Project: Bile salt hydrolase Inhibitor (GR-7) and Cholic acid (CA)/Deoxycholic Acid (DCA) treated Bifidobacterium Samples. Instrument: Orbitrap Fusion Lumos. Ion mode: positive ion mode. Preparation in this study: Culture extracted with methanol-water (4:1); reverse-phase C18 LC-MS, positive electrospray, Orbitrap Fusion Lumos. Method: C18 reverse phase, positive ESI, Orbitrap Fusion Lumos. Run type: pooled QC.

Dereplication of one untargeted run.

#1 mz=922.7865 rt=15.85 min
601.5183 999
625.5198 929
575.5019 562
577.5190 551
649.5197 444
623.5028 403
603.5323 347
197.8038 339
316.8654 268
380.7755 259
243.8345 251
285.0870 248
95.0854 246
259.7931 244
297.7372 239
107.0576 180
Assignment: Lipid: TG 56:7 (C59H100O6, [M+NH4]+). Sum composition; the individual chains are not resolved.
Fragment ions: 95.0854 C7H11+; 575.5019 C37H67O4+; 577.5190 C37H69O4+; 601.5183 C39H69O4+; 623.5028 C41H67O4+; 625.5198 C41H69O4+; 649.5197 C43H69O4+

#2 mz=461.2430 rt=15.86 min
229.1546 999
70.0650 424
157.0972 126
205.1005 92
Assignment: Composition C20H37N4O6S+; not identified further. Estimated probability 1.00.
Fragment ions: 70.0650 C4H8N+; 157.0972 C7H13N2O2+; 229.1546 C11H21N2O3+

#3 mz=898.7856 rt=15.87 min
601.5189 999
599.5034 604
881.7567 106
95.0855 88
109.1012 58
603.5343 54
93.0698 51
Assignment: Level 3: TG 54:5 | C57H100O6 | [M+NH4]+.
Fragment ions: 93.0698 C7H9+; 95.0855 C7H11+; 109.1012 C8H13+; 599.5034 C39H67O4+; 601.5189 C39H69O4+; 603.5343 C39H71O4+; 881.7567 C57H101O6+

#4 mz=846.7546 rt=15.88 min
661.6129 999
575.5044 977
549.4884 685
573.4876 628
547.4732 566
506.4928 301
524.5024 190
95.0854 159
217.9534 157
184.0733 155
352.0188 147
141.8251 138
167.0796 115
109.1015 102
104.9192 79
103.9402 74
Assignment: Composition C53H100NO6+; not identified further. Estimated probability 0.99.
Fragment ions: 95.0854 C7H11+; 109.1015 C8H13+; 184.0733 C9H12O4+•; 506.4928 C33H64NO2+; 524.5024 C33H66NO3+; 547.4732 C35H63O4+; 549.4884 C35H65O4+; 573.4876 C37H65O4+; 575.5044 C37H67O4+; 661.6129 C43H81O4+

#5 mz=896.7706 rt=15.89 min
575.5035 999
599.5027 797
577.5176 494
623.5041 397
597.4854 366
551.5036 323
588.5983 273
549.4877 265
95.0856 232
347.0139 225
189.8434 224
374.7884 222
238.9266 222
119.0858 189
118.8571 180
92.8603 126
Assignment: triacylglycerol; TG 54:6; C57H98O6; [M+NH4]+.
Fragment ions: 95.0856 C7H11+; 119.0858 C9H11+; 549.4877 C35H65O4+; 551.5036 C35H67O4+; 575.5035 C37H67O4+; 577.5176 C37H69O4+; 599.5027 C39H67O4+; 623.5041 C41H67O4+

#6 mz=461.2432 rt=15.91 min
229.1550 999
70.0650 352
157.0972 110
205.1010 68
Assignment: Composition C20H37N4O6S+; not identified further. Estimated probability 1.00.
Fragment ions: 70.0650 C4H8N+; 157.0972 C7H13N2O2+; 229.1550 C11H21N2O3+

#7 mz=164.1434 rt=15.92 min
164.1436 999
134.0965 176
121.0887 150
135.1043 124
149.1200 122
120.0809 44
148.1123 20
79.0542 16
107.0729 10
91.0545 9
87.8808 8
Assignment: Likely formula C11H17N ([M+H]+, ion C11H18N+). Class: Pyridines and derivatives. Estimated probability 0.97.
Fragment ions: 79.0542 C6H7+; 91.0545 C7H7+; 120.0809 C8H10N+; 121.0887 C8H11N+•; 134.0965 C9H12N+; 135.1043 C9H13N+•; 148.1123 C10H14N+; 149.1200 C10H15N+•; 164.1436 C11H18N+ precursor

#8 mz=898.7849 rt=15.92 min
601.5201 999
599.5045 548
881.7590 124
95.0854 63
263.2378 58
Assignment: Level 3: TG 54:5 | C57H100O6 | [M+NH4]+.
Fragment ions: 95.0854 C7H11+; 599.5045 C39H67O4+; 601.5201 C39H69O4+; 881.7590 C57H101O6+

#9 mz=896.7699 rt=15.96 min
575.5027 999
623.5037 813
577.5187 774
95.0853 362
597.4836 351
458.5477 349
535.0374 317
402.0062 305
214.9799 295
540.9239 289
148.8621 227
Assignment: Likely formula C57H98O6 ([M+NH4]+, ion C57H102NO6+). Estimated probability 0.98.
Fragment ions: 95.0853 C7H11+; 575.5027 C37H67O4+; 577.5187 C37H69O4+; 623.5037 C41H67O4+

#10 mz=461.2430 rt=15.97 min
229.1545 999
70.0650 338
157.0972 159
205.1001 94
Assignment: Likely formula C20H36N4O6S ([M+H]+, ion C20H37N4O6S+). Class: Carboxylic acids and derivatives. Estimated probability 0.99.
Chance of each structure for C20H36N4O6S [M+H]+: CSCCC(NC(=O)C(N)C(C)O)C(=O)N1CCCC1C(=O)NC(CC(C)C)C(=O)O (in silico) (6%); CCC(C)C(NC(=O)C1CCCN1C(=O)C(CCSC)NC(=O)C(N)C(C)O)C(=O)O (in silico) (5%); other (89%)
Fragment ions: 70.0650 C4H8N+; 157.0972 C7H13N2O2+; 229.1545 C11H21N2O3+

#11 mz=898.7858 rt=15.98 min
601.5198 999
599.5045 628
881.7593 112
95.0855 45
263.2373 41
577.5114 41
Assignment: Level 3: TG 54:5 | C57H100O6 | [M+NH4]+.
Fragment ions: 95.0855 C7H11+; 263.2373 C18H31O+; 599.5045 C39H67O4+; 601.5198 C39H69O4+; 881.7593 C57H101O6+

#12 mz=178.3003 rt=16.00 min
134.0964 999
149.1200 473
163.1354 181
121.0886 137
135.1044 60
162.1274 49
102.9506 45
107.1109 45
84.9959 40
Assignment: No annotation.

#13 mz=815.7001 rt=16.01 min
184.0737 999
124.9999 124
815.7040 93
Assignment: Fragments are those of a sphingomyelin. Mass fits SM 42:1;O2, C47H95N2O6P, as [M+H]+. Only the total of carbons and double bonds is known.
Fragment ions: 124.9999 C2H6O4P+; 184.0737 C5H15NO4P+; 815.7040 C47H96N2O6P+ precursor

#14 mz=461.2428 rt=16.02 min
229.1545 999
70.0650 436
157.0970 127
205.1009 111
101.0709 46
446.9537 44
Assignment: Likely formula C20H36N4O6S ([M+H]+, ion C20H37N4O6S+). Class: Carboxylic acids and derivatives. Estimated probability 0.99.
Chance of each structure for C20H36N4O6S [M+H]+: CSCCC(NC(=O)C(N)C(C)O)C(=O)N1CCCC1C(=O)NC(CC(C)C)C(=O)O (in silico) (6%); CCC(C)C(NC(=O)C1CCCN1C(=O)C(CCSC)NC(=O)C(N)C(C)O)C(=O)O (in silico) (5%); other (89%)
Fragment ions: 70.0650 C4H8N+; 101.0709 C4H9N2O+; 157.0970 C7H13N2O2+; 229.1545 C11H21N2O3+

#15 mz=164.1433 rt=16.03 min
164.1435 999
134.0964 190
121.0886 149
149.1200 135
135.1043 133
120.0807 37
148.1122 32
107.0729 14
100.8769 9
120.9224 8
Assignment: Likely formula C11H17N ([M+H]+, ion C11H18N+). Estimated probability 0.97.
Fragment ions: 120.0807 C8H10N+; 121.0886 C8H11N+•; 134.0964 C9H12N+; 135.1043 C9H13N+•; 148.1122 C10H14N+; 149.1200 C10H15N+•; 164.1435 C11H18N+ precursor

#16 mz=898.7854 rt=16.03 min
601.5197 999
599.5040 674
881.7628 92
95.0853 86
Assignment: Lipid: TG 54:5 (C57H100O6, [M+NH4]+). Only the total of carbons and double bonds is known.
Fragment ions: 95.0853 C7H11+; 599.5040 C39H67O4+; 601.5197 C39H69O4+

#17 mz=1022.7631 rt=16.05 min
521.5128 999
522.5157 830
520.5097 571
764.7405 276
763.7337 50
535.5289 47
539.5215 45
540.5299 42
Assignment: Unknown.

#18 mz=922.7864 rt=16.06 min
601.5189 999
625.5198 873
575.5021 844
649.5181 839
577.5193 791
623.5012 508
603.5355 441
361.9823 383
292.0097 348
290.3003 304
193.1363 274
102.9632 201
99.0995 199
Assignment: Level 3: TG 56:7 | C59H100O6 | [M+NH4]+. Only the total of carbons and double bonds is known.
Fragment ions: 575.5021 C37H67O4+; 577.5193 C37H69O4+; 601.5189 C39H69O4+; 603.5355 C39H71O4+; 623.5012 C41H67O4+; 625.5198 C41H69O4+; 649.5181 C43H69O4+

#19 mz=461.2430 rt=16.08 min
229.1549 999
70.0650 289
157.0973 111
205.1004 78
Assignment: Likely formula C20H36N4O6S ([M+H]+, ion C20H37N4O6S+). Estimated probability 0.99.
Chance of each structure for C20H36N4O6S [M+H]+: CSCCC(NC(=O)C(N)C(C)O)C(=O)N1CCCC1C(=O)NC(CC(C)C)C(=O)O (in silico) (6%); CCC(C)C(NC(=O)C1CCCN1C(=O)C(CCSC)NC(=O)C(N)C(C)O)C(=O)O (in silico) (5%); other (89%)
Fragment ions: 70.0650 C4H8N+; 157.0973 C7H13N2O2+; 229.1549 C11H21N2O3+

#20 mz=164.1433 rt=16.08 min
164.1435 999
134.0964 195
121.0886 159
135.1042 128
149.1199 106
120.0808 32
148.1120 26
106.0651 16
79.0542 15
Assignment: Likely formula C11H17N ([M+H]+, ion C11H18N+). Estimated probability 0.97.
Fragment ions: 79.0542 C6H7+; 106.0651 C7H8N+; 120.0808 C8H10N+; 121.0886 C8H11N+•; 134.0964 C9H12N+; 135.1042 C9H13N+•; 148.1120 C10H14N+; 149.1199 C10H15N+•; 164.1435 C11H18N+ precursor

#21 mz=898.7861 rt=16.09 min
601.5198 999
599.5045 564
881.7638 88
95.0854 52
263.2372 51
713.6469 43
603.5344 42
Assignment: [M+NH4]+ of TG 54:5, C57H100O6 (rule-based lipid annotation).
Fragment ions: 95.0854 C7H11+; 263.2372 C18H31O+; 599.5045 C39H67O4+; 601.5198 C39H69O4+; 603.5344 C39H71O4+

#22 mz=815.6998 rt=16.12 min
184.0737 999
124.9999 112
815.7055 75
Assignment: Lipid: SM 42:1;O2 (C47H95N2O6P, [M+H]+).
Fragment ions: 124.9999 C2H6O4P+; 184.0737 C5H15NO4P+; 815.7055 C47H96N2O6P+ precursor
